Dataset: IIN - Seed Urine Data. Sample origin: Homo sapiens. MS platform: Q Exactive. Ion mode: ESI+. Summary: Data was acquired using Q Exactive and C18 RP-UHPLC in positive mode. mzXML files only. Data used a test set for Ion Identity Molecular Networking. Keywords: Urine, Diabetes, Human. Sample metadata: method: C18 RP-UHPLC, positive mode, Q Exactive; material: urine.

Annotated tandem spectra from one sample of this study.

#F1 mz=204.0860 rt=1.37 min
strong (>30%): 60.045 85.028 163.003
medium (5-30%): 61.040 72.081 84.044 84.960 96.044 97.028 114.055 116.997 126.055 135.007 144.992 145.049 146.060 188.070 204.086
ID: Ion formula C8H14NO5+; adduct and structure open.
Chance of each structure for C8H13NO5 [M+H]+: CC1=NC2C(O1)OC(CO)C(O)C2O (0.15); CC(=O)NC1=C(O)C(O)C(CO)OC1 (0.03); other (0.82)
Annotated peaks: 60.045 C2H6NO+; 72.081 C4H10N+; 84.044 C4H6NO+; 85.028 C4H5O2+; 96.044 C5H6NO+; 97.028 C5H5O2+; 114.055 C5H8NO2+ (C3H6O3 lost); 126.055 C6H8NO2+ (C2H6O3 lost); 145.049 C6H9O4+ (C2H5NO lost); 204.086 C8H14NO5+ (precursor)

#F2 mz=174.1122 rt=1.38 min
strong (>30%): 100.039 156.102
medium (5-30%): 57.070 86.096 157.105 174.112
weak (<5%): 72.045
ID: C8H16NO3+; most likely C8H15NO3 as [M+H]+. No structure assigned.
Chance of each structure for C8H15NO3 [M+H]+: 4-(butylamino)-4-oxobutanoic acid, CCCCNC(=O)CCC(=O)O (0.10); other (0.90)
Annotated peaks: 57.070 C4H9+; 72.045 C3H6NO+; 86.096 C5H12N+ (C3H4O3 lost); 100.039 C4H6NO2+ (C4H10O lost); 156.102 C8H14NO2+ (H2O lost); 174.112 C8H16NO3+ (precursor)

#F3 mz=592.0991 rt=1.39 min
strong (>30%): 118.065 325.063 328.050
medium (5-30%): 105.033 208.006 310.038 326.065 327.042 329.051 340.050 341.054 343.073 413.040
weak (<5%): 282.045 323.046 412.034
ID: No annotation.

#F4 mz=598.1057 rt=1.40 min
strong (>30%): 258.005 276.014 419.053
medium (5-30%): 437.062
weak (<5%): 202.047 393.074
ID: No confident match or formula.

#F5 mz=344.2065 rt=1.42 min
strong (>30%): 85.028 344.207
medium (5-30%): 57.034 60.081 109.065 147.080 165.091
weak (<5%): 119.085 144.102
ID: Lipid: CAR 10:2;O2 (C17H29NO6, [M+H]+). The places of the oxygens and of any double bond are not determined.
Annotated peaks: 57.034 C3H5O+; 60.081 C3H10N+; 85.028 C4H5O2+; 109.065 C7H9O+; 119.085 C9H11+; 144.102 C7H14NO2+; 147.080 C10H11O+; 165.091 C10H13O2+; 344.207 C17H30NO6+ (precursor)

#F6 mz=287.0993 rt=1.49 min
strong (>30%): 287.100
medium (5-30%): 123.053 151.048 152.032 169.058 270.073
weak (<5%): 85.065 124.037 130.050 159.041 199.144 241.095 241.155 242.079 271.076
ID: Level 2: Phenylacetylglutamine | C13H16N2O4 | [M+Na]+ | NC(=O)CCC(NC(=O)Cc1ccccc1)C(=O)O.
Annotated peaks: 123.053 C4H8N2NaO+; 151.048 C5H8N2NaO2+; 152.032 C5H7NNaO3+; 169.058 C5H10N2NaO3+; 270.073 C13H13NNaO4+ (NH3 lost); 287.100 C13H16N2NaO4+ (precursor)

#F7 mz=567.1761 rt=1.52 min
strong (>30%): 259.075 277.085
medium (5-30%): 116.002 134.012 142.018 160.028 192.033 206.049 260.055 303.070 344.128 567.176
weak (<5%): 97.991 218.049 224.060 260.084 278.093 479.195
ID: No confident match or formula.

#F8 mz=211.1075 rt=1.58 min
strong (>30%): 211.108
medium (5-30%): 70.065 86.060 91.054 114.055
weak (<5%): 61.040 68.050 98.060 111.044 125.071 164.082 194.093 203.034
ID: Ion formula C10H15N2O3+; adduct and structure open. Likely class: Carboxylic acids and derivatives.
Chance of each structure for C10H14N2O3 [M+H]+: Cyclic-Pro-hyp, O=C1C2CC(O)CN2C(=O)C2CCCN12 (0.28); Pelopurin A, O=C1C2CCCN2C(=O)C2(O)CCCN12 (0.04); O=C1C2C(O)CCN2C(=O)C2CCCN12 (in silico) (0.04); other (0.64)
Annotated peaks: 68.050 C4H6N+; 70.065 C4H8N+; 86.060 C4H8NO+; 91.054 C7H7+; 98.060 C5H8NO+; 111.044 C6H7O2+; 114.055 C5H8NO2+ (C5H7NO lost); 125.071 C6H9N2O+ (C4H6O2 lost); 211.108 C10H15N2O3+ (precursor)

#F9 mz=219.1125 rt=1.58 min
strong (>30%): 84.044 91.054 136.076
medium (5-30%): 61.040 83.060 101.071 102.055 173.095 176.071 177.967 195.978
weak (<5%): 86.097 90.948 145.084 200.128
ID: C12H15N2O2+; most likely C12H14N2O2 as [M+H]+. No structure assigned.
Annotated peaks: 83.060 C4H7N2+; 84.044 C4H6NO+; 91.054 C7H7+; 101.071 C4H9N2O+; 102.055 C4H8NO2+; 136.076 C8H10NO+ (C4H5NO lost); 176.071 C10H10NO2+ (C2H5N lost)

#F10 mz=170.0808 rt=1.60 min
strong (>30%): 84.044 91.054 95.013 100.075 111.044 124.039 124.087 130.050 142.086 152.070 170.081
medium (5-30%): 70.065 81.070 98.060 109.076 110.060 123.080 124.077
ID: Ion formula C8H12NO3+; adduct and structure open.
Annotated peaks: 70.065 C4H8N+; 81.070 C6H9+ (C2H3NO3 lost); 84.044 C4H6NO+ (C4H6O2 lost); 91.054 C7H7+ (CH5NO3 lost); 95.013 C5H3O2+ (C3H9NO lost); 98.060 C5H8NO+ (C3H4O2 lost); 100.075 C5H10NO+ (C3H2O2 lost); 110.060 C6H8NO+ (C2H4O2 lost); 111.044 C6H7O2+ (C2H5NO lost); 124.039 C6H6NO2+ (C2H6O lost); 130.050 C5H8NO3+ (C3H4 lost); 142.086 C7H12NO2+ (CO lost); 152.070 C8H10NO2+ (H2O lost); 170.081 C8H12NO3+ (precursor)

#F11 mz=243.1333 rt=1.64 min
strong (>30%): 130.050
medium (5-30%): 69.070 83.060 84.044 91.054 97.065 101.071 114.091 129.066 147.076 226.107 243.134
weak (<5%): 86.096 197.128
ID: C11H19N2O4+; most likely C11H18N2O4 as [M+H]+. No structure assigned.
Annotated peaks: 69.070 C5H9+; 83.060 C4H7N2+; 84.044 C4H6NO+; 86.096 C5H12N+; 91.054 C7H7+; 97.065 C6H9O+; 101.071 C4H9N2O+; 114.091 C6H12NO+; 129.066 C5H9N2O2+; 130.050 C5H8NO3+; 147.076 C5H11N2O3+ (C6H8O lost); 197.128 C10H17N2O2+ (CH2O2 lost); 226.107 C11H16NO4+ (NH3 lost); 243.134 C11H19N2O4+ (precursor)

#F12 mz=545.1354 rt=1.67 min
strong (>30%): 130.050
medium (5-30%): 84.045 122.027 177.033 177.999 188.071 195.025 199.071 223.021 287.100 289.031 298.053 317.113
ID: C21H29N4O9S2+; most likely C21H28N4O9S2 as [M+H]+. No structure assigned.
Chance of each structure for C21H28N4O9S2 [M+H]+: NC(CSSCC(NC(=O)CCC(NC(=O)Cc1ccccc1)C(=O)O)C(=O)NCC(=O)O)C(=O)O (in silico) (0.20); other (0.80)
Annotated peaks: 84.045 C4H6NO+; 122.027 C3H8NO2S+; 130.050 C5H8NO3+; 188.071 C11H10NO2+; 199.071 C8H11N2O4+

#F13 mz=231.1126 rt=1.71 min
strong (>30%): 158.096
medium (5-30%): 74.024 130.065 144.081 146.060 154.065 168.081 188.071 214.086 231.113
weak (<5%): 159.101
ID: Neutral formula C13H14N2O2 ([M+H]+); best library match Tetrahydroharman-3-carboxylic acid, SMILES CC1NC(C(=O)O)Cc2c1[nH]c1ccccc21.
Annotated peaks: 74.024 C2H4NO2+; 130.065 C9H8N+ indolylmethyl (quinolinium); 144.081 C10H10N+ (C3H5NO2 lost); 146.060 C9H8NO+ (C4H7NO lost); 154.065 C11H8N+ (C2H7NO2 lost); 158.096 C11H12N+ (C2H3NO2 lost); 168.081 C12H10N+ (CH5NO2 lost); 188.071 C11H10NO2+ (C2H5N lost); 214.086 C13H12NO2+ (NH3 lost); 231.113 C13H15N2O2+ (precursor)

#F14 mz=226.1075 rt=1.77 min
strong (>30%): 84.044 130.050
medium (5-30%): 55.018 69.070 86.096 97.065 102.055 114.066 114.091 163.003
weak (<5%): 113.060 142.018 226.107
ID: Ion formula C11H16NO4+; adduct and structure open.
Annotated peaks: 55.018 C3H3O+; 69.070 C5H9+; 84.044 C4H6NO+; 86.096 C5H12N+; 97.065 C6H9O+; 102.055 C4H8NO2+; 113.060 C6H9O2+; 114.091 C6H12NO+; 130.050 C5H8NO3+ (C6H8O lost); 226.107 C11H16NO4+ (precursor)

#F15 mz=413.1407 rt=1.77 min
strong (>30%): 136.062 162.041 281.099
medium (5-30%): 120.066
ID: Neutral formula C15H20N6O8 ([M+H]+); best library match N6-Threonylcarbamoyladenosine, SMILES CC(O)C(NC(=O)Nc1ncnc2c1ncn2C1OC(CO)C(O)C1O)C(=O)O.
Annotated peaks: 120.066 C4H10NO3+; 136.062 C5H6N5+ protonated adenine; 162.041 C6H4N5O+; 281.099 C10H13N6O4+

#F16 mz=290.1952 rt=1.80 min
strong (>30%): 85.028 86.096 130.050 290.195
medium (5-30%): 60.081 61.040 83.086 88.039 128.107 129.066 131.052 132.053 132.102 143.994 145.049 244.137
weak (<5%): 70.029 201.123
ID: acylcarnitine; CAR 7:0;O; C14H27NO5; [M+H]+.
Annotated peaks: 60.081 C3H10N+; 70.029 C3H4NO+; 83.086 C6H11+; 85.028 C4H5O2+; 86.096 C5H12N+; 88.039 C3H6NO2+; 128.107 C7H14NO+; 130.050 C5H8NO3+; 132.102 C6H14NO2+; 145.049 C6H9O4+; 290.195 C14H28NO5+ (precursor)

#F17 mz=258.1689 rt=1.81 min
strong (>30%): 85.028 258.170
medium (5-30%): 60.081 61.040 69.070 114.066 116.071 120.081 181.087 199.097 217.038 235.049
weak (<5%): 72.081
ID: Lipid: CAR 6:1 (C13H23NO4, [M+H]+).
Annotated peaks: 60.081 C3H10N+; 69.070 C5H9+; 72.081 C4H10N+; 85.028 C4H5O2+; 116.071 C5H10NO2+; 120.081 C8H10N+; 181.087 C10H13O3+ (C3H11NO lost); 199.097 C10H15O4+ (C3H9N lost); 258.170 C13H24NO4+ (precursor)

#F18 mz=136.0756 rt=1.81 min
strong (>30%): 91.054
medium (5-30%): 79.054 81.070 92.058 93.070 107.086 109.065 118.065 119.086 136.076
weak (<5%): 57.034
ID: Ion formula C8H10NO+; adduct and structure open.
Annotated peaks: 57.034 C3H5O+ (C5H5N lost); 79.054 C6H7+ (C2H3NO lost); 81.070 C6H9+ (C2HNO lost); 91.054 C7H7+ (CH3NO lost); 93.070 C7H9+ (HNCO lost); 109.065 C7H9O+ (HCN lost); 118.065 C8H8N+ (H2O lost); 136.076 C8H10NO+ (precursor)

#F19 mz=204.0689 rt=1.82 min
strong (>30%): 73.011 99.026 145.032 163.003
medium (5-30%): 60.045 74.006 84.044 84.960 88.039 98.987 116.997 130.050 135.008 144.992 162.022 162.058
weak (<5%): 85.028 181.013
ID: Ion formula C8H14NO3S+; adduct and structure open.
Annotated peaks: 60.045 C2H6NO+; 73.011 C3H5S+; 74.006 C2H4NS+; 84.044 C4H6NO+; 85.028 C4H5O2+; 88.039 C3H6NO2+; 99.026 C5H7S+; 130.050 C5H8NO3+ (C3H6S lost); 145.032 C6H9O2S+ (C2H5NO lost); 162.022 C5H8NO3S+ (C3H6 lost); 162.058 C6H12NO2S+ (C2H2O lost)

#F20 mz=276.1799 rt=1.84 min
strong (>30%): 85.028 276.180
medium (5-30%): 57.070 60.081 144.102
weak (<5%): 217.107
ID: Level 3: CAR 6:0;O | C13H25NO5 | [M+H]+. Only the carbons, unsaturation and extra oxygens of the chain are known.
Annotated peaks: 57.070 C4H9+; 60.081 C3H10N+; 85.028 C4H5O2+; 144.102 C7H14NO2+; 217.107 C10H17O5+ (C3H9N lost); 276.180 C13H26NO5+ (precursor)

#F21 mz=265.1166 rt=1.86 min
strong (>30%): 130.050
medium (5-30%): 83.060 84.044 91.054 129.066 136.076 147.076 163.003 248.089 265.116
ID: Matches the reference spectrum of Phenylacetylglutamine. Formula C13H16N2O4, ion [M+H]+, structure NC(=O)CCC(NC(=O)Cc1ccccc1)C(=O)O.
Annotated peaks: 83.060 C4H7N2+; 84.044 C4H6NO+; 91.054 C7H7+ benzyl/tropylium; 129.066 C5H9N2O2+; 130.050 C5H8NO3+; 136.076 C8H10NO+; 147.076 C5H11N2O3+; 265.116 C13H17N2O4+ (precursor)

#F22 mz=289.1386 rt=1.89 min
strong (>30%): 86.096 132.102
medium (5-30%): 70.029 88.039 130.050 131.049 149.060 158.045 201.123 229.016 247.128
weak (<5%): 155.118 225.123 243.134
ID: C12H21N2O6+; most likely C12H20N2O6 as [M+H]+. No structure assigned.
Annotated peaks: 70.029 C3H4NO+; 86.096 C5H12N+; 88.039 C3H6NO2+; 130.050 C5H8NO3+; 131.049 C9H7O+; 132.102 C6H14NO2+; 149.060 C9H9O2+; 155.118 C8H15N2O+; 158.045 C6H8NO4+; 201.123 C9H17N2O3+ (C3H4O3 lost); 225.123 C11H17N2O3+ (CH2O2 + H2O lost); 243.134 C11H19N2O4+ (CH2O2 lost); 247.128 C10H19N2O5+ (C2H2O lost)

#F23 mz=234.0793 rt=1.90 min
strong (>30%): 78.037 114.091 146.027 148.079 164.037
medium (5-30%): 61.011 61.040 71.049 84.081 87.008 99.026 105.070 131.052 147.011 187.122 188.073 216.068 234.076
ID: C9H16NO4S+; most likely C9H15NO4S as [M+H]+. No structure assigned. Likely class: Fatty Acyls.
Chance of each structure for C9H15NO4S [M+H]+: CC(C)C(=O)NCCSC(=O)CC(=O)O (0.26); CCCC(=O)NCCSC(=O)CC(=O)O (in silico) (0.03); other (0.71)
Annotated peaks: 61.011 C2H5S+; 71.049 C4H7O+; 78.037 C2H8NS+; 84.081 C5H10N+; 87.008 C3H3O3+; 99.026 C5H7S+; 105.070 C8H9+; 114.091 C6H12NO+; 131.052 C6H11OS+; 146.027 C5H8NO2S+ (C4H8O2 lost); 147.011 C5H7O3S+ (C4H9NO lost); 148.079 C6H14NOS+ (C3H2O3 lost); 164.037 C5H10NO3S+ (C4H6O lost)

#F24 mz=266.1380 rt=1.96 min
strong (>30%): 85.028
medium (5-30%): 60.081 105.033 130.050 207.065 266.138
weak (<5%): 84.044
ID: [M]+ of C14H20NO4. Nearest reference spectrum Benzoyl-carnitine, C[N+](C)(C)CC(CC(=O)O)OC(=O)c1ccccc1; the fit is partial, so an isomer is as likely.
Annotated peaks: 60.081 C3H10N+; 85.028 C4H5O2+; 105.033 C7H5O+; 207.065 C11H11O4+ (C3H9N lost); 266.138 C14H20NO4+ (precursor)

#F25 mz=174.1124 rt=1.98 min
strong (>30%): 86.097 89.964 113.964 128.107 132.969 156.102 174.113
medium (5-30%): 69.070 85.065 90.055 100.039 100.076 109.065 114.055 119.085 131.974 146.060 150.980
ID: C8H16NO3+; most likely C8H15NO3 as [M+H]+. No structure assigned.
Chance of each structure for C8H15NO3 [M+H]+: N-acetyl-l-leucine, CC(=O)NC(CC(C)C)C(=O)O (0.09); N-Acetyl-allo-isoleucine, CCC(C)C(NC(C)=O)C(=O)O (0.04); N-acetyl-d-norleucine, CCCCC(NC(C)=O)C(=O)O (0.04); other (0.83)
Annotated peaks: 69.070 C5H9+; 85.065 C5H9O+ (C3H7NO2 lost); 86.097 C5H12N+ (C3H4O3 lost); 90.055 C3H8NO2+ (C5H8O lost); 100.039 C4H6NO2+ (C4H10O lost); 100.076 C5H10NO+ (C3H6O2 lost); 109.065 C7H9O+ (CH7NO2 lost); 114.055 C5H8NO2+ (C3H8O lost); 128.107 C7H14NO+ (CH2O2 lost); 156.102 C8H14NO2+ (H2O lost); 174.113 C8H16NO3+ (precursor)

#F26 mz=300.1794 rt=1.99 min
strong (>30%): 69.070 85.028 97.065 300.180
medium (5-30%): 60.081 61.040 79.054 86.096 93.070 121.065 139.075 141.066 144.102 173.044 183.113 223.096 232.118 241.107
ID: acylcarnitine; CAR 8:2;O; C15H25NO5; [M+H]+.
Annotated peaks: 60.081 C3H10N+; 69.070 C5H9+; 79.054 C6H7+; 85.028 C4H5O2+; 86.096 C5H12N+; 93.070 C7H9+; 97.065 C6H9O+; 121.065 C8H9O+; 139.075 C8H11O2+; 144.102 C7H14NO2+; 173.044 C7H9O5+; 223.096 C12H15O4+ (C3H11NO lost); 232.118 C10H18NO5+ (C5H8 lost); 241.107 C12H17O5+ (C3H9N lost); 300.180 C15H26NO5+ (precursor)

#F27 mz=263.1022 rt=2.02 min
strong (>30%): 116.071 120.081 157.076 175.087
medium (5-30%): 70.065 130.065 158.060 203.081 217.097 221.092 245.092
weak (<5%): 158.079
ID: Ion formula C13H15N2O4+; adduct and structure open.
Annotated peaks: 70.065 C4H8N+; 116.071 C5H10NO2+; 120.081 C8H10N+; 130.065 C9H8N+; 157.076 C10H9N2+; 158.060 C10H8NO+; 175.087 C10H11N2O+ (C3H4O3 lost); 203.081 C11H11N2O2+ (C2H4O2 lost); 217.097 C12H13N2O2+ (CH2O2 lost); 221.092 C11H13N2O3+ (C2H2O lost); 245.092 C13H13N2O3+ (H2O lost)

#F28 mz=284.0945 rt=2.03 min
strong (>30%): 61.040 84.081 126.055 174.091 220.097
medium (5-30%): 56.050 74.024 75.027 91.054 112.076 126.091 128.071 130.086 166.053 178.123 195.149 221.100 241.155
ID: C13H18NO4S+; most likely C13H17NO4S as [M+H]+. No structure assigned.
Chance of each structure for C13H17NO4S [M+H]+: 4-methylsulfinyl-2-[(2-phenylacetyl)amino]butanoic acid, CS(=O)CCC(NC(=O)Cc1ccccc1)C(=O)O (in silico) (0.22); other (0.78)
Annotated peaks: 56.050 C3H6N+; 74.024 C2H4NO2+; 75.027 C3H7S+; 84.081 C5H10N+; 91.054 C7H7+; 112.076 C6H10NO+; 126.055 C6H8NO2+; 126.091 C7H12NO+; 128.071 C6H10NO2+; 130.086 C6H12NO2+; 166.053 C5H12NO3S+; 174.091 C11H12NO+; 178.123 C11H16NO+; 220.097 C12H14NO3+ (CH4OS lost)

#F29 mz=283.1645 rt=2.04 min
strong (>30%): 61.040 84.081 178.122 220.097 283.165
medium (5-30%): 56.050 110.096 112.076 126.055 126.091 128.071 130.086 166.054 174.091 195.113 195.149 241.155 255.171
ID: C14H23N2O4+; most likely C14H22N2O4 as [M+H]+. No structure assigned.
Annotated peaks: 56.050 C3H6N+; 84.081 C5H10N+; 110.096 C7H12N+; 112.076 C6H10NO+; 126.055 C6H8NO2+; 126.091 C7H12NO+; 128.071 C6H10NO2+; 130.086 C6H12NO2+; 174.091 C11H12NO+; 178.122 C11H16NO+; 195.113 C10H15N2O2+ (C4H8O2 lost); 195.149 C11H19N2O+ (C3H4O3 lost); 220.097 C12H14NO3+ (C2H9NO lost); 241.155 C12H21N2O3+ (C2H2O lost); 255.171 C13H23N2O3+ (CO lost); 283.165 C14H23N2O4+ (precursor)
